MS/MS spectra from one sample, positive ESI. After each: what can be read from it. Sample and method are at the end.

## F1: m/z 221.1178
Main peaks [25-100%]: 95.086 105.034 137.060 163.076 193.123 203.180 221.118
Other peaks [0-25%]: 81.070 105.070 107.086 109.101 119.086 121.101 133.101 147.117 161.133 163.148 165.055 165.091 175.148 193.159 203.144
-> Ion formula C13H17O3+; adduct and structure open. RT 9.9 min.
Assigned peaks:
  81.070: C6H9+
  95.086: C7H11+
  105.034: C7H5O+
  105.070: C8H9+
  107.086: C8H11+
  109.101: C8H13+
  119.086: C9H11+
  121.101: C9H13+
  133.101: C10H13+
  137.060: C8H9O2+
  147.117: C11H15+
  163.076: C10H11O2+
  165.055: C9H9O3+
  165.091: C10H13O2+
  193.123: C12H17O2+
  221.118: C13H17O3+ (precursor)

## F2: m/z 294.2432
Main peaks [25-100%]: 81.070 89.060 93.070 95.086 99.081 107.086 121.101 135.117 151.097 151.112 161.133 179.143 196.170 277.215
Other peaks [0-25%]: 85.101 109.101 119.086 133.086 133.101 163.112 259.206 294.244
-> Ion formula C18H32NO2+; adduct and structure open. RT 10.0 min.
Assigned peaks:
  81.070: C6H9+
  85.101: C6H13+
  93.070: C7H9+
  95.086: C7H11+
  99.081: C6H11O+
  107.086: C8H11+
  109.101: C8H13+
  119.086: C9H11+
  121.101: C9H13+
  133.101: C10H13+
  135.117: C10H15+
  151.112: C10H15O+
  161.133: C12H17+
  163.112: C11H15O+
  179.143: C12H19O+
  196.170: C12H22NO+
  259.206: C18H27O+
  294.244: C18H32NO2+ (precursor)

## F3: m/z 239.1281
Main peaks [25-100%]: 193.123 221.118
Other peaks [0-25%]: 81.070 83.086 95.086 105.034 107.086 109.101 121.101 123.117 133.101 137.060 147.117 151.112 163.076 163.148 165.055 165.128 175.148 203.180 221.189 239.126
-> Ion formula C13H19O4+; adduct and structure open. RT 9.9 min.
Assigned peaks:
  81.070: C6H9+
  83.086: C6H11+
  95.086: C7H11+
  105.034: C7H5O+
  107.086: C8H11+
  109.101: C8H13+
  121.101: C9H13+
  123.117: C9H15+
  133.101: C10H13+
  137.060: C8H9O2+
  147.117: C11H15+
  151.112: C10H15O+
  163.076: C10H11O2+
  165.055: C9H9O3+
  165.128: C11H17O+
  193.123: C12H17O2+
  221.118: C13H17O3+
  239.126: C13H19O4+ (precursor)

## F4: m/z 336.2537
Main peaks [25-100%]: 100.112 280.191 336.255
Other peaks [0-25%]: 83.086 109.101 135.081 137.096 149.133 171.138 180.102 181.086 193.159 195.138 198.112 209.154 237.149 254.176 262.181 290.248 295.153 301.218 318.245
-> Ion formula C20H34NO3+; adduct and structure open. RT 10.0 min.
Assigned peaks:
  83.086: C6H11+
  100.112: C6H14N+
  109.101: C8H13+
  135.081: C9H11O+
  137.096: C9H13O+
  149.133: C11H17+
  171.138: C10H19O2+
  180.102: C10H14NO2+
  181.086: C10H13O3+
  193.159: C13H21O+
  195.138: C12H19O2+
  198.112: C10H16NO3+
  209.154: C13H21O2+
  237.149: C14H21O3+
  254.176: C14H24NO3+
  262.181: C16H24NO2+
  280.191: C16H26NO3+
  290.248: C19H32NO+
  336.255: C20H34NO3+ (precursor)

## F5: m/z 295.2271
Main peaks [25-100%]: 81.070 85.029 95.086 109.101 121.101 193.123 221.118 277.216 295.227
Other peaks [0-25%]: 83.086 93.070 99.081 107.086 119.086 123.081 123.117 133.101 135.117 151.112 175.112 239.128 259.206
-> Ion formula C18H31O3+; adduct and structure open. RT 10.0 min.
Assigned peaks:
  81.070: C6H9+
  83.086: C6H11+
  85.029: C4H5O2+
  93.070: C7H9+
  95.086: C7H11+
  99.081: C6H11O+
  107.086: C8H11+
  109.101: C8H13+
  119.086: C9H11+
  121.101: C9H13+
  123.081: C8H11O+
  123.117: C9H15+
  133.101: C10H13+
  135.117: C10H15+
  151.112: C10H15O+
  193.123: C12H17O2+
  259.206: C18H27O+
  277.216: C18H29O2+
  295.227: C18H31O3+ (precursor)

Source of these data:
Source given for the study: environmental samples
MS platform: Q Exactive
Sample: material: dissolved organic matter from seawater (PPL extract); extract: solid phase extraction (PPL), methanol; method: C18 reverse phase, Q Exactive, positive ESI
Dataset: Lab ETNP 2017 and 2018
Repository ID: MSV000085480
